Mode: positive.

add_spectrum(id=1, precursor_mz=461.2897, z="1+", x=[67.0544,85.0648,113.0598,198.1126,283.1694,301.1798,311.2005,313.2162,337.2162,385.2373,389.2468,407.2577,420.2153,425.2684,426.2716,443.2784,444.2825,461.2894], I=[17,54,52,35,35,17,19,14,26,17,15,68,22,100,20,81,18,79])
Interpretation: Ion formula C27H41O6+; adduct and structure open. Retention 320 s.
Fragment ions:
67.0544 C5H7+
85.0648 C5H9O+
113.0598 C6H9O2+
283.1694 C19H23O2+
301.1798 C19H25O3+
311.2005 C21H27O2+
313.2162 C21H29O2+
385.2373 C24H33O4+ (C3H8O2 lost)
389.2468 C27H33O2+ (H8O4 lost)
407.2577 C27H35O3+ (3 H2O lost)
425.2684 C27H37O4+ (2 H2O lost)
443.2784 C27H39O5+ (H2O lost)
461.2894 precursor

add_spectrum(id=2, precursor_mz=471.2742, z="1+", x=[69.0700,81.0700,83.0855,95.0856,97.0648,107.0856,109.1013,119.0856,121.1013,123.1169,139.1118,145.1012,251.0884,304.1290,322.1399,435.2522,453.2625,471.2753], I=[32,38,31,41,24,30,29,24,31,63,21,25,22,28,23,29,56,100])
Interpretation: Ion formula C28H39O6+; adduct and structure open. Retention 312 s.
Fragment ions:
69.0700 C5H9+
81.0700 C6H9+
83.0855 C6H11+
95.0856 C7H11+
97.0648 C6H9O+
107.0856 C8H11+
109.1013 C8H13+
119.0856 C9H11+
123.1169 C9H15+
139.1118 C9H15O+
145.1012 C11H13+
435.2522 C28H35O4+ (2 H2O lost)
453.2625 C28H37O5+ (H2O lost)
471.2753 precursor

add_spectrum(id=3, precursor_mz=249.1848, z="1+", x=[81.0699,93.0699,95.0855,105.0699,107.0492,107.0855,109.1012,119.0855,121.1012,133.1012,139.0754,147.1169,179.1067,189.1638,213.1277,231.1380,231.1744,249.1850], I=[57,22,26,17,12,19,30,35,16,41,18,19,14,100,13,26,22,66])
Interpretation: Ion formula C16H25O2+; adduct and structure open. Retention 314 s.
Fragment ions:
81.0699 C6H9+
93.0699 C7H9+
95.0855 C7H11+
105.0699 C8H9+
107.0492 C7H7O+
107.0855 C8H11+
109.1012 C8H13+
119.0855 C9H11+
139.0754 C8H11O2+
179.1067 C11H15O2+ (C5H10 lost)
189.1638 C14H21+ (C2H4O2 lost)
231.1744 C16H23O+ (H2O lost)
249.1850 precursor

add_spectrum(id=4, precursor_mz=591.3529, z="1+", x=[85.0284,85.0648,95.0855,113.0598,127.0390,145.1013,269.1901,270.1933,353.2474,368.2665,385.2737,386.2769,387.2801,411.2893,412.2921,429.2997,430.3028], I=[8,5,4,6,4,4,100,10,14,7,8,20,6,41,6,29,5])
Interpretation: C33H51O9+; most likely C33H50O9 as [M+H]+. No structure assigned. Likely class: Steroids and steroid derivatives. Retention 316 s.
Fragment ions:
85.0284 C4H5O2+
85.0648 C5H9O+
95.0855 C7H11+
113.0598 C6H9O2+
127.0390 C6H7O3+
145.1013 C11H13+
269.1901 C19H25O+
353.2474 C24H33O2+
385.2737 C25H37O3+
411.2893 C27H39O3+
429.2997 C27H41O4+

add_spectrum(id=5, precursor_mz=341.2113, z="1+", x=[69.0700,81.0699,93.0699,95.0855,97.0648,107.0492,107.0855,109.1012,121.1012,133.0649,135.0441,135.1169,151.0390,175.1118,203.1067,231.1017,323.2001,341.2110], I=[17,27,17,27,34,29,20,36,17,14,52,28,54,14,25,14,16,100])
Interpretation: Ion formula C22H29O3+; adduct and structure open. Retention 313 s.
Fragment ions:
69.0700 C5H9+
81.0699 C6H9+
93.0699 C7H9+
95.0855 C7H11+
97.0648 C6H9O+
107.0492 C7H7O+
107.0855 C8H11+
109.1012 C8H13+
133.0649 C9H9O+
135.0441 C8H7O2+
151.0390 C8H7O3+
175.1118 C12H15O+
203.1067 C13H15O2+
231.1017 C14H15O3+
323.2001 C22H27O2+ (H2O lost)
341.2110 precursor

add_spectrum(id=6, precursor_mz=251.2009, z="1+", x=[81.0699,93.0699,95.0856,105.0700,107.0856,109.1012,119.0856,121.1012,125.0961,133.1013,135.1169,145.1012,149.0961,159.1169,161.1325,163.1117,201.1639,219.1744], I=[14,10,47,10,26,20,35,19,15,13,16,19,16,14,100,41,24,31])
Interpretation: C16H27O2+; most likely C16H26O2 as [M+H]+. No structure assigned. Retention 315 s.
Possible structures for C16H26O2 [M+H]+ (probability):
COC1CCC2(C)CC(C)(C)C3C(C)CC(=O)C132 0.06
1-methoxy-4,4,8-trimethyltricyclo[6.3.1.02,5]dodecan-10-one, COC12CC(=O)CC(C)(CCC3C1CC3(C)C)C2 0.04
COC12CCC3=CCCC(C)C3(C)C1C(C)CO2 0.03
COC(C)(C)C1CCC2=CC(=O)CC(C)C2(C)C1 0.03
none of these 0.84
Fragment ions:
81.0699 C6H9+
93.0699 C7H9+
95.0856 C7H11+
105.0700 C8H9+
107.0856 C8H11+
109.1012 C8H13+
119.0856 C9H11+
125.0961 C8H13O+
149.0961 C10H13O+
161.1325 C12H17+ (C4H10O2 lost)
163.1117 C11H15O+ (C5H12O lost)
201.1639 C15H21+ (CH6O2 lost)
219.1744 C15H23O+ (CH4O lost)

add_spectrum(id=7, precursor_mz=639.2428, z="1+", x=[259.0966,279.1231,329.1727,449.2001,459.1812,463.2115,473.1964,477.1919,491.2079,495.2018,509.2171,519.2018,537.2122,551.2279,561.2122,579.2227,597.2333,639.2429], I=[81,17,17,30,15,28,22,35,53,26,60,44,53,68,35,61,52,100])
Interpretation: C34H38O12, [M+H]+: CC(=O)OC1(C)C(=O)C2=COC3(C=C2C(=C2C(=O)C(C)(OC(C)=O)C(=O)C4=COC5(CCCC(C)O5)CC42)C1=O)CCCC(C)O3 or an isomer (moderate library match). Retention 321 s.
Fragment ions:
259.0966 C15H15O4+
459.1812 C28H27O6+
463.2115 C28H31O6+
473.1964 C29H29O6+
477.1919 C28H29O7+
491.2079 C29H31O7+
495.2018 C28H31O8+
509.2171 C29H33O8+
519.2018 C30H31O8+
537.2122 C30H33O9+
551.2279 C31H35O9+ (C3H4O3 lost)
561.2122 C32H33O9+ (C2H6O3 lost)
579.2227 C32H35O10+ (C2H4O2 lost)
597.2333 C32H37O11+ (C2H2O lost)
639.2429 precursor

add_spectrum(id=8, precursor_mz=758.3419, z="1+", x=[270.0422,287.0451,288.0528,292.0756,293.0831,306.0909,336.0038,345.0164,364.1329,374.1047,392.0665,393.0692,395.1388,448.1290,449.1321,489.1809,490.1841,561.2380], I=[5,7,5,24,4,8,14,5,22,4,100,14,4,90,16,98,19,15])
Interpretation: No confident match or formula. Retention 314 s.

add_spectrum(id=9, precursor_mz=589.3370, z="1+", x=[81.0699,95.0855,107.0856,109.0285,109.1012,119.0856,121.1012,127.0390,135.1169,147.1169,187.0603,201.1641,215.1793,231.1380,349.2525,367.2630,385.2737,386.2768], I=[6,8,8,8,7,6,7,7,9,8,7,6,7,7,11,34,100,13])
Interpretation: C33H49O9+; most likely C33H48O9 as [M+H]+. No structure assigned. Retention 317 s.
Fragment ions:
81.0699 C6H9+
95.0855 C7H11+
107.0856 C8H11+
109.0285 C6H5O2+
109.1012 C8H13+
119.0856 C9H11+
127.0390 C6H7O3+
187.0603 C8H11O5+
201.1641 C15H21+
215.1793 C16H23+
231.1380 C15H19O2+
349.2525 C25H33O+
367.2630 C25H35O2+
385.2737 C25H37O3+

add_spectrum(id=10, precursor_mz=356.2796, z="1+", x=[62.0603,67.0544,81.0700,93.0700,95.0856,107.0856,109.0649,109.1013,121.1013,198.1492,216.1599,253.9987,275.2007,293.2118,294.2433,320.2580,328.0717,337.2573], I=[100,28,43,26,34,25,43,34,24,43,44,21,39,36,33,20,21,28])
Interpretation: C20H38NO4+; most likely C20H37NO4 as [M+H]+. No structure assigned. Retention 316 s.
Fragment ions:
62.0603 C2H8NO+
67.0544 C5H7+
81.0700 C6H9+
93.0700 C7H9+
95.0856 C7H11+
107.0856 C8H11+
109.0649 C7H9O+
109.1013 C8H13+
198.1492 C11H20NO2+
216.1599 C11H22NO3+
275.2007 C18H27O2+ (C2H11NO2 lost)
293.2118 C18H29O3+ (C2H9NO lost)
294.2433 C18H32NO2+ (C2H6O2 lost)
320.2580 C20H34NO2+ (2 H2O lost)

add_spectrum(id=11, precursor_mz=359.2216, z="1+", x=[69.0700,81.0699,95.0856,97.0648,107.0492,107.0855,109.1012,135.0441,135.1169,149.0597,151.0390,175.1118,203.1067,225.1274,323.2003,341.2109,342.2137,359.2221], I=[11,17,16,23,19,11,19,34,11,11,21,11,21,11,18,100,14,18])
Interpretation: Ion formula C22H31O4+; adduct and structure open. Retention 312 s.
Fragment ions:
69.0700 C5H9+
81.0699 C6H9+
95.0856 C7H11+
97.0648 C6H9O+
107.0492 C7H7O+
107.0855 C8H11+
109.1012 C8H13+
135.0441 C8H7O2+
149.0597 C9H9O2+
151.0390 C8H7O3+
175.1118 C12H15O+
203.1067 C13H15O2+
225.1274 C16H17O+
323.2003 C22H27O2+ (2 H2O lost)
341.2109 C22H29O3+ (H2O lost)
359.2221 precursor

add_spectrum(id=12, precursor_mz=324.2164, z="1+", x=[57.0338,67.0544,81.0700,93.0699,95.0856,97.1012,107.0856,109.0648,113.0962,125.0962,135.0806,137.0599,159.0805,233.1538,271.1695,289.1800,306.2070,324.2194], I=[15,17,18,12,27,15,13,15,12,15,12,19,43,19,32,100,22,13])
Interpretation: Ion formula C18H30NO4+; adduct and structure open. Retention 321 s.
Fragment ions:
57.0338 C3H5O+
67.0544 C5H7+
81.0700 C6H9+
93.0699 C7H9+
95.0856 C7H11+
97.1012 C7H13+
107.0856 C8H11+
109.0648 C7H9O+
113.0962 C7H13O+
125.0962 C8H13O+
135.0806 C9H11O+
137.0599 C8H9O2+
159.0805 C11H11O+
233.1538 C15H21O2+ (C3H9NO2 lost)
271.1695 C18H23O2+ (2 H2O + NH3 lost)
289.1800 C18H25O3+ (H2O + NH3 lost)
306.2070 C18H28NO3+ (H2O lost)
324.2194 precursor

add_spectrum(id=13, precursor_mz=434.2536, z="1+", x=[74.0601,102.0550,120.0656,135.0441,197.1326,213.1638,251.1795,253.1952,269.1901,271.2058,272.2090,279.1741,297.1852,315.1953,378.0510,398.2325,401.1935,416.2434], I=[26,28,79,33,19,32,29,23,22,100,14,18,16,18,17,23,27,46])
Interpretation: C24H36NO6+; most likely C24H35NO6 as [M+H]+. No structure assigned. Retention 316 s.
Fragment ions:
74.0601 C3H8NO+
102.0550 C4H8NO2+
120.0656 C4H10NO3+
135.0441 C8H7O2+
197.1326 C15H17+
213.1638 C16H21+
251.1795 C19H23+
253.1952 C19H25+
269.1901 C19H25O+
271.2058 C19H27O+
297.1852 C20H25O2+
315.1953 C20H27O3+
398.2325 C24H32NO4+ (2 H2O lost)
416.2434 C24H34NO5+ (H2O lost)

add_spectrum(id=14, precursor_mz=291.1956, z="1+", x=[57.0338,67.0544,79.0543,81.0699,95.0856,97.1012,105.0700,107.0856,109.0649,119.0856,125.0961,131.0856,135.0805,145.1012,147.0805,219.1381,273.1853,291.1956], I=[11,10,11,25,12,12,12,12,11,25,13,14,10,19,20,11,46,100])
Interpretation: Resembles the [M+H-2H2O]+ spectrum of FA 18:2;O3 (m/z 293.2111); the precursor differs by -H2. 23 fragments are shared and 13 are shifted. Ion formula C18H27O3+. The link is tentative. Retention 319 s.
Fragment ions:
67.0544 C5H7+
79.0543 C6H7+
81.0699 C6H9+
95.0856 C7H11+
97.1012 C7H13+
105.0700 C8H9+
107.0856 C8H11+
109.0649 C7H9O+
119.0856 C9H11+
125.0961 C8H13O+
131.0856 C10H11+
135.0805 C9H11O+
145.1012 C11H13+
147.0805 C10H11O+
273.1853 C18H25O2+ (H2O lost)
291.1956 precursor

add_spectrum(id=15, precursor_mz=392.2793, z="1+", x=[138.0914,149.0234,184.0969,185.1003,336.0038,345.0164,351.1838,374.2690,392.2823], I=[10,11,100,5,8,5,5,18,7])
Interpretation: Tentative composition C23H38NO4+. Retention 318 s.
Fragment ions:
138.0914 C8H12NO+
149.0234 C8H5O3+
184.0969 C9H14NO3+
374.2690 C23H36NO3+ (H2O lost)
392.2823 precursor

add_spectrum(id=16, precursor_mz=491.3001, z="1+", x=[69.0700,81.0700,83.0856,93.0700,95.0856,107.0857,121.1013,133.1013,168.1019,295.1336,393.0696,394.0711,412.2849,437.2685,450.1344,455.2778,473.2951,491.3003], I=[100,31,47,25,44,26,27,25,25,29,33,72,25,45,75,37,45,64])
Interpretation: Ion formula C28H43O7+; adduct and structure open. Retention 322 s.
Fragment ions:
69.0700 C5H9+
81.0700 C6H9+
83.0856 C6H11+
93.0700 C7H9+
95.0856 C7H11+
107.0857 C8H11+
437.2685 C28H37O4+ (3 H2O lost)
491.3003 precursor

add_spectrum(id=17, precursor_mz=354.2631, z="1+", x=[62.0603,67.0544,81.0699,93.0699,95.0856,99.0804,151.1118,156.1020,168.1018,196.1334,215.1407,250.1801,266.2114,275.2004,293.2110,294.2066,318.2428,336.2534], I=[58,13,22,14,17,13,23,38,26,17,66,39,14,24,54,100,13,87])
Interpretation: Ion formula C20H36NO4+; adduct and structure open. Retention 318 s.
Fragment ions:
62.0603 C2H8NO+
67.0544 C5H7+
81.0699 C6H9+
93.0699 C7H9+
95.0856 C7H11+
99.0804 C6H11O+
151.1118 C10H15O+
156.1020 C8H14NO2+
168.1018 C9H14NO2+
196.1334 C11H18NO2+
250.1801 C15H24NO2+
266.2114 C16H28NO2+ (C4H8O2 lost)
275.2004 C18H27O2+ (C2H9NO2 lost)
293.2110 C18H29O3+ (C2H7NO lost)
294.2066 C17H28NO3+ (C3H8O lost)
318.2428 C20H32NO2+ (2 H2O lost)
336.2534 C20H34NO3+ (H2O lost)

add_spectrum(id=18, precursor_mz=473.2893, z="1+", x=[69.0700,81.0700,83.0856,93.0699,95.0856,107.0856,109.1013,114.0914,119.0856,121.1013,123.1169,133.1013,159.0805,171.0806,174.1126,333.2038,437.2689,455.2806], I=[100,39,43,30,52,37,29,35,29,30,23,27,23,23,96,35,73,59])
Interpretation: Ion formula C28H41O6+; adduct and structure open. Retention 322 s.
Fragment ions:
69.0700 C5H9+
81.0700 C6H9+
83.0856 C6H11+
93.0699 C7H9+
95.0856 C7H11+
107.0856 C8H11+
109.1013 C8H13+
119.0856 C9H11+
123.1169 C9H15+
159.0805 C11H11O+
171.0806 C12H11O+
437.2689 C28H37O4+ (2 H2O lost)
455.2806 C28H39O5+ (H2O lost)

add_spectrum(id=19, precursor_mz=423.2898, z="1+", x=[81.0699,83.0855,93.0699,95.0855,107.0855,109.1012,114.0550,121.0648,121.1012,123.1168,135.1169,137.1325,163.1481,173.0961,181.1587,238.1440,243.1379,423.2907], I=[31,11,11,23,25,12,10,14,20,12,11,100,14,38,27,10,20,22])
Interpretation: Tentative composition C28H39O3+. Retention 322 s.
Fragment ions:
81.0699 C6H9+
83.0855 C6H11+
93.0699 C7H9+
95.0855 C7H11+
107.0855 C8H11+
109.1012 C8H13+
121.0648 C8H9O+
123.1168 C9H15+
137.1325 C10H17+
163.1481 C12H19+
173.0961 C12H13O+
181.1587 C12H21O+
243.1379 C16H19O2+
423.2907 precursor

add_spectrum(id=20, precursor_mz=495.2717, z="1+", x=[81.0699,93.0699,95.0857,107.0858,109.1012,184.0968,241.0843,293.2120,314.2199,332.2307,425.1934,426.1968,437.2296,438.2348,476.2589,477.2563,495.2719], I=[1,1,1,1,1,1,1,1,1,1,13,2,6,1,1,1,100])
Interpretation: C28H40NaO6+; most likely C28H40O6 as [M+Na]+. No structure assigned. Retention 311 s.
Fragment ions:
81.0699 C6H9+
93.0699 C7H9+
95.0857 C7H11+
107.0858 C8H11+
109.1012 C8H13+
241.0843 C13H14NaO3+
293.2120 C18H29O3+
425.1934 C23H30NaO6+ (C5H10 lost)
437.2296 C25H34NaO5+ (C3H6O lost)
495.2719 precursor

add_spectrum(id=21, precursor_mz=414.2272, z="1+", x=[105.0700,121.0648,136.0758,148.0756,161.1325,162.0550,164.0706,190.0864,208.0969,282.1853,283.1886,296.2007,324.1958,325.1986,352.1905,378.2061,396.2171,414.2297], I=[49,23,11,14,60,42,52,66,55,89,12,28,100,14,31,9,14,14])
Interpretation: C24H32NO5+; most likely C24H31NO5 as [M+H]+. No structure assigned. Retention 312 s.
Fragment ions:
105.0700 C8H9+
121.0648 C8H9O+
136.0758 C8H10NO+
148.0756 C9H10NO+
161.1325 C12H17+
162.0550 C9H8NO2+
164.0706 C9H10NO2+
190.0864 C11H12NO2+
208.0969 C11H14NO3+
282.1853 C19H24NO+
296.2007 C20H26NO+
324.1958 C21H26NO2+ (C3H6O3 lost)
352.1905 C22H26NO3+ (C2H6O2 lost)
378.2061 C24H28NO3+ (2 H2O lost)
396.2171 C24H30NO4+ (H2O lost)
414.2297 precursor

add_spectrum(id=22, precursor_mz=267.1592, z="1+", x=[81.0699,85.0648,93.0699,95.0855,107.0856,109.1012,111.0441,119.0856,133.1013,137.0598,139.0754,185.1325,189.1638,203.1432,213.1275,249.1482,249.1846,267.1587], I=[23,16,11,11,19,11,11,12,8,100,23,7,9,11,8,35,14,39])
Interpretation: Ion formula C15H23O4+; adduct and structure open. Retention 318 s.
Fragment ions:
81.0699 C6H9+
85.0648 C5H9O+
93.0699 C7H9+
95.0855 C7H11+
107.0856 C8H11+
109.1012 C8H13+
111.0441 C6H7O2+
119.0856 C9H11+
137.0598 C8H9O2+
139.0754 C8H11O2+
185.1325 C14H17+ (CH6O4 lost)
189.1638 C14H21+ (CH2O4 lost)
203.1432 C14H19O+ (CH2O2 + H2O lost)
213.1275 C15H17O+ (3 H2O lost)
249.1482 C15H21O3+ (H2O lost)
267.1587 precursor

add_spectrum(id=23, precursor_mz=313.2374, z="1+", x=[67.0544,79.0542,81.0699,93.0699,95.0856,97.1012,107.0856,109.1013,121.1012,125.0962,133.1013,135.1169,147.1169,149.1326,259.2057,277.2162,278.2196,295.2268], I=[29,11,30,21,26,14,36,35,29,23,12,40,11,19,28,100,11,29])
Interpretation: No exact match. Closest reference: FA 18:2;O3 ([M+H-H2O]+ 311.2217), shifted by +2.0157 (+H2). (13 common, 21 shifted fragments) Ion formula C18H33O4+. Reads as two more hydrogens (a reduced form). The scaffold is a hypothesis. Retention 320 s.
Fragment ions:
67.0544 C5H7+
79.0542 C6H7+
81.0699 C6H9+
93.0699 C7H9+
95.0856 C7H11+
97.1012 C7H13+
107.0856 C8H11+
109.1013 C8H13+
125.0962 C8H13O+
149.1326 C11H17+
259.2057 C18H27O+ (3 H2O lost)
277.2162 C18H29O2+ (2 H2O lost)
295.2268 C18H31O3+ (H2O lost)

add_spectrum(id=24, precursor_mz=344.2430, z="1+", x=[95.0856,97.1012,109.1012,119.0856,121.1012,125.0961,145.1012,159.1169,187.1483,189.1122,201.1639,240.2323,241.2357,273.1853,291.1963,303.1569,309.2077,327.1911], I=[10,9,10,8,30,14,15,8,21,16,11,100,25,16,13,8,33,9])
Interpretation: Ion formula C18H34NO5+; adduct and structure open. Retention 312 s.
Fragment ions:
95.0856 C7H11+
97.1012 C7H13+
109.1012 C8H13+
119.0856 C9H11+
125.0961 C8H13O+
145.1012 C11H13+
159.1169 C12H15+
187.1483 C14H19+
189.1122 C9H17O4+
201.1639 C15H21+
240.2323 C15H30NO+
273.1853 C18H25O2+ (H9NO3 lost)
291.1963 C18H27O3+ (2 H2O + NH3 lost)

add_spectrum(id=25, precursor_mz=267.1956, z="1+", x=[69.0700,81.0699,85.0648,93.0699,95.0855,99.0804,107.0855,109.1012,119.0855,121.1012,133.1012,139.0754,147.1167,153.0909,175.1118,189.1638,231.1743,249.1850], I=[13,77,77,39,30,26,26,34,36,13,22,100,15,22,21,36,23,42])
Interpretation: Ion formula C16H27O3+; adduct and structure open. Retention 315 s.
Fragment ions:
69.0700 C5H9+
81.0699 C6H9+
85.0648 C5H9O+
93.0699 C7H9+
95.0855 C7H11+
99.0804 C6H11O+
107.0855 C8H11+
109.1012 C8H13+
119.0855 C9H11+
139.0754 C8H11O2+
153.0909 C9H13O2+
189.1638 C14H21+ (C2H6O3 lost)
231.1743 C16H23O+ (2 H2O lost)
249.1850 C16H25O2+ (H2O lost)

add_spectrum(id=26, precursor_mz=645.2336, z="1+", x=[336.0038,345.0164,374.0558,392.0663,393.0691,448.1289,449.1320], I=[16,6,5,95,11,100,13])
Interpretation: Not annotated. Retention 320 s.

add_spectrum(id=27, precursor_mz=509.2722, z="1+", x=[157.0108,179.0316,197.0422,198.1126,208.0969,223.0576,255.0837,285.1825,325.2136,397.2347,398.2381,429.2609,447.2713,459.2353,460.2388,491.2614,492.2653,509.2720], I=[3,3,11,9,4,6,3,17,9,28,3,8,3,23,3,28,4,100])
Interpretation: C25H42NaO9+; most likely C25H42O9 as [M+Na]+. No structure assigned. Retention 313 s.
Fragment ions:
157.0108 C4H6NaO5+
179.0316 C7H8NaO4+
197.0422 C7H10NaO5+
223.0576 C9H12NaO5+
255.0837 C10H16NaO6+
285.1825 C17H26NaO2+
325.2136 C20H30NaO2+
429.2609 C24H38NaO5+ (CH4O4 lost)
447.2713 C24H40NaO6+ (CH2O3 lost)
491.2614 C25H40NaO8+ (H2O lost)
509.2720 precursor

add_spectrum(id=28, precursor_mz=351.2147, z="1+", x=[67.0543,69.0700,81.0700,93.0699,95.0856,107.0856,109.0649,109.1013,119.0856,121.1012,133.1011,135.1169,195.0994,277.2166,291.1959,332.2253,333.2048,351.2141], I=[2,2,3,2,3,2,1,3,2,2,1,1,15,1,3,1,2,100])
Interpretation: C18H32NaO5+; most likely C18H32O5 as [M+Na]+. No structure assigned. Likely class: Fatty Acyls. Retention 322 s.
Fragment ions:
67.0543 C5H7+
69.0700 C5H9+
81.0700 C6H9+
93.0699 C7H9+
95.0856 C7H11+
107.0856 C8H11+
109.0649 C7H9O+
109.1013 C8H13+
119.0856 C9H11+
195.0994 C9H16NaO3+
277.2166 C18H29O2+ (H3NaO3 lost)
291.1959 C18H27O3+ (H5NaO2 lost)
351.2141 precursor

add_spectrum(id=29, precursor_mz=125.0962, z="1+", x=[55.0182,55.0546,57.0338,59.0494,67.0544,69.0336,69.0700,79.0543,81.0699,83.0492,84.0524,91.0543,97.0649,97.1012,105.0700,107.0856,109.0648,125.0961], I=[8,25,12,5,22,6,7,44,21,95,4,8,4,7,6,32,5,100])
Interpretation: Ion formula C8H13O+; adduct and structure open. Retention 313 s.
Fragment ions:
55.0182 C3H3O+ (C5H10 lost)
55.0546 C4H7+ (C4H6O lost)
57.0338 C3H5O+ (C5H8 lost)
59.0494 C3H7O+ (C5H6 lost)
67.0544 C5H7+ (C3H6O lost)
69.0336 C4H5O+ (C4H8 lost)
69.0700 C5H9+ (C3H4O lost)
79.0543 C6H7+ (C2H6O lost)
81.0699 C6H9+ (C2H4O lost)
83.0492 C5H7O+ (C3H6 lost)
91.0543 C7H7+ (CH6O lost)
97.0649 C6H9O+ (C2H4 lost)
97.1012 C7H13+ (CO lost)
107.0856 C8H11+ (H2O lost)
109.0648 C7H9O+ (CH4 lost)
125.0961 precursor

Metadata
Source: Alternaria
Mass spectrometer: Q Exactive
Material: fungal culture extract
Time: 3 weeks
Method: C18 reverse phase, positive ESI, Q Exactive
Extract: ethyl acetate
Dataset: Chemical and Genetic Fungal Diversity
Accession: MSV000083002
